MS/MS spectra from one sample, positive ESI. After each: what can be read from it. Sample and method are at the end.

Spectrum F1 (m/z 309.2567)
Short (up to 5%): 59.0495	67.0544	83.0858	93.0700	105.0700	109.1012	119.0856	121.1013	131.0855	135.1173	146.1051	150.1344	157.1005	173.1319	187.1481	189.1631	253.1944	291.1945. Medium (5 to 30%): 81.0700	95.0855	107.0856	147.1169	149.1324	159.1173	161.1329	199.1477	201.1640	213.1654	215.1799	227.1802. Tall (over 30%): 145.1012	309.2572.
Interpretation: Ion formula C23H33+; adduct and structure open. Possibly formed in the source. Eluted at 5.4 min.
Annotated peaks: m/z 81.0700 C6H9+; m/z 95.0855 C7H11+; m/z 105.0700 C8H9+; m/z 107.0856 C8H11+; m/z 109.1012 C8H13+; m/z 119.0856 C9H11+; m/z 121.1013 C9H13+; m/z 145.1012 C11H13+; m/z 147.1169 C11H15+; m/z 149.1324 C11H17+; m/z 159.1173 C12H15+; m/z 161.1329 C12H17+; m/z 199.1477 C15H19+; m/z 201.1640 C15H21+; m/z 215.1799 C16H23+ (C7H10 lost); m/z 227.1802 C17H23+ (C6H10 lost); m/z 309.2572 C23H33+ (precursor)

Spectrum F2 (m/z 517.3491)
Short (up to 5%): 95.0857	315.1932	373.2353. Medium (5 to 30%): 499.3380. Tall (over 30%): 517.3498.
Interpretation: Ion formula C29H50NaO6+; adduct and structure open. Eluted at 5.5 min.
Annotated peaks: m/z 95.0857 C7H11+; m/z 315.1932 C18H28NaO3+; m/z 373.2353 C21H34NaO4+; m/z 499.3380 C29H48NaO5+ (H2O lost); m/z 517.3498 C29H50NaO6+ (precursor)

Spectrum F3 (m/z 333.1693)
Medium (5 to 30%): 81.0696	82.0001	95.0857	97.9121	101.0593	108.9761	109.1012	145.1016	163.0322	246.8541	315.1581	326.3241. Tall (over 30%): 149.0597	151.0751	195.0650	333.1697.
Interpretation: Tentative composition C19H25O5+. Eluted at 5.6 min.
Annotated peaks: m/z 81.0696 C6H9+; m/z 95.0857 C7H11+; m/z 101.0593 C5H9O2+; m/z 109.1012 C8H13+; m/z 145.1016 C11H13+; m/z 149.0597 C9H9O2+; m/z 151.0751 C9H11O2+; m/z 195.0650 C10H11O4+; m/z 315.1581 C19H23O4+ (H2O lost); m/z 333.1697 C19H25O5+ (precursor)

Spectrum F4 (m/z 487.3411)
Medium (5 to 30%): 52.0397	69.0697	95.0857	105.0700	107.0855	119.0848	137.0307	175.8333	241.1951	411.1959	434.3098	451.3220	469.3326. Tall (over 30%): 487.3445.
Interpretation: Ion formula C30H47O5+; adduct and structure open. Eluted at 5.6 min.
Annotated peaks: m/z 69.0697 C5H9+; m/z 95.0857 C7H11+; m/z 105.0700 C8H9+; m/z 107.0855 C8H11+; m/z 119.0848 C9H11+; m/z 241.1951 C18H25+; m/z 451.3220 C30H43O3+ (2 H2O lost); m/z 469.3326 C30H45O4+ (H2O lost); m/z 487.3445 C30H47O5+ (precursor)
Chance of each structure for C30H46O5 [M+H]+: actinidic acid, C=C1CCC2(C(=O)O)CCC3(C)C(=CCC4C5(C)CC(O)C(O)C(C)(CO)C5CCC43C)C2C1C 0.10; other 0.90

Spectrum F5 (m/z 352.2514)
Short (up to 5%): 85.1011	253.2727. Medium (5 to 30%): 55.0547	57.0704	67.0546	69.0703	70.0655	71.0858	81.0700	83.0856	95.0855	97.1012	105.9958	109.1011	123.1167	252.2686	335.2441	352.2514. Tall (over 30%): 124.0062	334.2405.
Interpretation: Likely formula C17H37NO4S ([M+H]+, ion C17H38NO4S+). Class: Organic sulfonic acids and derivatives. Eluted at 5.7 min.
Annotated peaks: m/z 55.0547 C4H7+; m/z 57.0704 C4H9+; m/z 67.0546 C5H7+; m/z 69.0703 C5H9+; m/z 70.0655 C4H8N+; m/z 71.0858 C5H11+; m/z 81.0700 C6H9+; m/z 83.0856 C6H11+; m/z 95.0855 C7H11+; m/z 97.1012 C7H13+; m/z 105.9958 C2H4NO2S+; m/z 109.1011 C8H13+; m/z 123.1167 C9H15+; m/z 124.0062 C2H6NO3S+; m/z 252.2686 C17H34N+ (H4O4S lost); m/z 334.2405 C17H36NO3S+ (H2O lost); m/z 352.2514 C17H38NO4S+ (precursor)
Chance of each structure for C17H37NO4S [M+H]+: Capnine, CC(C)CCCCCCCCCCCC(O)C(N)CS(=O)(=O)O 0.30; CCCCCCCCCCCCCCC(O)C(N)CS(=O)(=O)O (in silico) 0.08; other 0.62

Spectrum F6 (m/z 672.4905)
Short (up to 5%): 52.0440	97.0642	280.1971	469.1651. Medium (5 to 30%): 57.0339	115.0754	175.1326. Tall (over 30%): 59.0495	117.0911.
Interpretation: Likely formula C33H66O12 ([M+NH4]+, ion C33H70NO12+). Eluted at 5.7 min.
Annotated peaks: m/z 57.0339 C3H5O+; m/z 59.0495 C3H7O+; m/z 115.0754 C6H11O2+; m/z 117.0911 C6H13O2+; m/z 175.1326 C9H19O3+
Chance of each structure for C33H66O12 [M+NH4]+: CC(O)COC(C)COC(C)COC(C)COC(C)COC(C)COC(C)COC(C)COC(C)COC(C)COCC1CO1 (in silico) 0.08; CC(CO)OCC(C)OCC(C)OCC(C)OCC(C)OCC(C)OCC(C)OCC(C)OCC(C)OCC(C)OCC1CO1 (in silico) 0.03; other 0.89

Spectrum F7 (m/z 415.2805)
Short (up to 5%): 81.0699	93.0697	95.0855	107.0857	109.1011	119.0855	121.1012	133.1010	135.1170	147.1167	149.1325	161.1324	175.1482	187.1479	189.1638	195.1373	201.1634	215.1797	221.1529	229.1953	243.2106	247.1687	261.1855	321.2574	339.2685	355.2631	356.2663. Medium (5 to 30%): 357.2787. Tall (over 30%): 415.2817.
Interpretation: Ion formula C24H40NaO4+; adduct and structure open. Class: Steroids and steroid derivatives. Eluted at 5.7 min.
Annotated peaks: m/z 81.0699 C6H9+; m/z 93.0697 C7H9+; m/z 95.0855 C7H11+; m/z 107.0857 C8H11+; m/z 109.1011 C8H13+; m/z 119.0855 C9H11+; m/z 121.1012 C9H13+; m/z 133.1010 C10H13+; m/z 135.1170 C10H15+; m/z 147.1167 C11H15+; m/z 149.1325 C11H17+; m/z 161.1324 C12H17+; m/z 175.1482 C13H19+; m/z 187.1479 C14H19+; m/z 189.1638 C14H21+; m/z 195.1373 C12H19O2+; m/z 201.1634 C15H21+; m/z 215.1797 C16H23+; m/z 221.1529 C14H21O2+; m/z 229.1953 C17H25+; m/z 243.2106 C18H27+; m/z 247.1687 C16H23O2+; m/z 261.1855 C17H25O2+; m/z 321.2574 C24H33+ (H7NaO4 lost); m/z 339.2685 C24H35O+ (H5NaO3 lost); m/z 355.2631 C24H35O2+ (H5NaO2 lost); m/z 357.2787 C24H37O2+ (H3NaO2 lost); m/z 415.2817 C24H40NaO4+ (precursor)

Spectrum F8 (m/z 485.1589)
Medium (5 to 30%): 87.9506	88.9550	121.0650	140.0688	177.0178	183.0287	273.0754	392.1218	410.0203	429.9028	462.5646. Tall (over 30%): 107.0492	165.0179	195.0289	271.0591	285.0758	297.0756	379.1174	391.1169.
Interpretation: Likely formula C29H24O7 ([M+H]+, ion C29H25O7+). Class: Diarylheptanoids. Eluted at 5.8 min.
Annotated peaks: m/z 107.0492 C7H7O+; m/z 121.0650 C8H9O+; m/z 165.0179 C8H5O4+; m/z 177.0178 C9H5O4+; m/z 183.0287 C8H7O5+; m/z 195.0289 C9H7O5+; m/z 271.0591 C15H11O5+; m/z 273.0754 C15H13O5+; m/z 285.0758 C16H13O5+; m/z 297.0756 C17H13O5+; m/z 379.1174 C22H19O6+; m/z 391.1169 C23H19O6+ (C6H6O lost)

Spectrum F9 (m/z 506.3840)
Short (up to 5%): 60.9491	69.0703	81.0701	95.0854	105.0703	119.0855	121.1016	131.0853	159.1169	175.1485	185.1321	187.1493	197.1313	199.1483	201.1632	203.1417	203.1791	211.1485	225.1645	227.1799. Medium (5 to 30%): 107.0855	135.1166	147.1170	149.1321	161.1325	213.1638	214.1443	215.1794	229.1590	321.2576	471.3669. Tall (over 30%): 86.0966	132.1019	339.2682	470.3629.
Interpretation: Likely formula C30H51NO5 ([M+H]+, ion C30H52NO5+). Class: Steroids and steroid derivatives. Eluted at 6.0 min.
Annotated peaks: m/z 86.0966 C5H12N+; m/z 107.0855 C8H11+; m/z 132.1019 C6H14NO2+; m/z 135.1166 C10H15+; m/z 147.1170 C11H15+; m/z 149.1321 C11H17+; m/z 161.1325 C12H17+; m/z 199.1483 C15H19+; m/z 203.1791 C15H23+; m/z 213.1638 C16H21+; m/z 214.1443 C11H20NO3+; m/z 215.1794 C16H23+; m/z 225.1645 C17H21+; m/z 229.1590 C16H21O+; m/z 470.3629 C30H48NO3+ (2 H2O lost)
Chance of each structure for C30H51NO5 [M+H]+: leucinodeoxycholic acid, CC(C)CC(NC(=O)CCC(C)C1CCC2C3CCC4CC(O)CCC4(C)C3CC(O)C12C)C(=O)O 0.49; Ile-DCA, CCC(C)C(NC(=O)CCC(C)C1CCC2C3CCC4CC(O)CCC4(C)C3CC(O)C12C)C(=O)O 0.11; Leucine conjugated chenodeoxycholic acid, CC(C)CC(NC(=O)CCC(C)C1CCC2C3C(O)CC4CC(O)CCC4(C)C3CCC12C)C(=O)O 0.03; other 0.37

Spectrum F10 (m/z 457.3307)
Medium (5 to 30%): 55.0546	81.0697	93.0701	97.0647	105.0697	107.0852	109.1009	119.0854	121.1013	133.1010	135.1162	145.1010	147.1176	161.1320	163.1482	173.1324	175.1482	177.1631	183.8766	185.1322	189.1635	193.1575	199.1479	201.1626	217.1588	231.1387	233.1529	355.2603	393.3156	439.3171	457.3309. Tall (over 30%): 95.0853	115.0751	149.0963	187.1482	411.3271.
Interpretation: Ion formula C29H45O4+; adduct and structure open. Eluted at 6.2 min.
Annotated peaks: m/z 55.0546 C4H7+; m/z 81.0697 C6H9+; m/z 93.0701 C7H9+; m/z 95.0853 C7H11+; m/z 97.0647 C6H9O+; m/z 105.0697 C8H9+; m/z 107.0852 C8H11+; m/z 109.1009 C8H13+; m/z 115.0751 C6H11O2+; m/z 119.0854 C9H11+; m/z 121.1013 C9H13+; m/z 133.1010 C10H13+; m/z 135.1162 C10H15+; m/z 145.1010 C11H13+; m/z 147.1176 C11H15+; m/z 149.0963 C10H13O+; m/z 161.1320 C12H17+; m/z 163.1482 C12H19+; m/z 173.1324 C13H17+; m/z 175.1482 C13H19+; m/z 177.1631 C13H21+; m/z 185.1322 C14H17+; m/z 187.1482 C14H19+; m/z 189.1635 C14H21+; m/z 199.1479 C15H19+; m/z 217.1588 C15H21O+; m/z 231.1387 C15H19O2+; m/z 233.1529 C15H21O2+; m/z 393.3156 C28H41O+ (CH2O2 + H2O lost); m/z 411.3271 C28H43O2+ (CH2O2 lost); m/z 457.3309 C29H45O4+ (precursor)
Chance of each structure for C29H44O4 [M+H]+: CC1C(O)CCC2(C)C1CCC1(C)C2C(=O)C=C2C3CC(C)(C(=O)O)CCC3(C)CCC21C 0.07; 30-Norhederagenin, C=C1CCC2(C(=O)O)CCC3(C)C(=CCC4C5(C)CCC(O)C(C)(CO)C5CCC43C)C2C1 0.04; CC(C)=CCCC1=C2C(CC3(C)C2CC(O)C2C4(C)CCC(O)C(C)C4CCC23C)OC1=O 0.03; other 0.86

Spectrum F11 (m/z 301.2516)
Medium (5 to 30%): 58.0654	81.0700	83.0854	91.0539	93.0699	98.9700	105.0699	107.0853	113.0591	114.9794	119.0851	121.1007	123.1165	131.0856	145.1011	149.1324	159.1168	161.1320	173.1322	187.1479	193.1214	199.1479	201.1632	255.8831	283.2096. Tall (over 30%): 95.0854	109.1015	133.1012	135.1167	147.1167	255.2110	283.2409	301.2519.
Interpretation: Tentative composition C21H33O+. Eluted at 6.2 min.
Annotated peaks: m/z 81.0700 C6H9+; m/z 83.0854 C6H11+; m/z 91.0539 C7H7+; m/z 93.0699 C7H9+; m/z 95.0854 C7H11+; m/z 105.0699 C8H9+; m/z 107.0853 C8H11+; m/z 109.1015 C8H13+; m/z 119.0851 C9H11+; m/z 121.1007 C9H13+; m/z 123.1165 C9H15+; m/z 131.0856 C10H11+; m/z 133.1012 C10H13+; m/z 135.1167 C10H15+; m/z 145.1011 C11H13+; m/z 147.1167 C11H15+; m/z 149.1324 C11H17+; m/z 159.1168 C12H15+; m/z 161.1320 C12H17+; m/z 173.1322 C13H17+; m/z 187.1479 C14H19+; m/z 199.1479 C15H19+; m/z 201.1632 C15H21+; m/z 255.2110 C19H27+ (C2H6O lost); m/z 283.2409 C21H31+ (H2O lost); m/z 301.2519 C21H33O+ (precursor)
Chance of each structure for C21H32O [M+H]+: Allylestrenol, C=CCC1(O)CCC2C3CCC4=CCCCC4C3CCC21C 0.15; CC(O)C1CCC2C3=CC=C4CCCCC4(C)C3CCC21C 0.08; C=C1CC23CCC4C(C)(CC=O)CCCC4(C)C2CCC1C3 0.07; CC12CCCCC1=CCC1C2CCC2(C)C(CC=O)CCC12 0.07; C=C1CC23CCC4C(C)(C)CCCC4(CC=O)C2CCC1C3 0.04; other 0.59

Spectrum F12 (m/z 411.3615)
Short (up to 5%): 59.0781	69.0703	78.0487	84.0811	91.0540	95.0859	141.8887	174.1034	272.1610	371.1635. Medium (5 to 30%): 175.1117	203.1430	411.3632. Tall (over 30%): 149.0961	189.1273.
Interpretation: Ion formula C29H47O+; adduct and structure open. Class: Prenol lipids. Eluted at 6.2 min.
Annotated peaks: m/z 69.0703 C5H9+; m/z 95.0859 C7H11+; m/z 149.0961 C10H13O+; m/z 175.1117 C12H15O+; m/z 189.1273 C13H17O+; m/z 203.1430 C14H19O+; m/z 411.3632 C29H47O+ (precursor)

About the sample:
Sample origin: Mus musculus
MS platform: Q Exactive
Preparation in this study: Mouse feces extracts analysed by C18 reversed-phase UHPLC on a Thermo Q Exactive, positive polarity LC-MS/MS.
Material: feces
Genotype: Fpr1 knockout
Medium: high-fat diet
Study: SEED - Fpr1
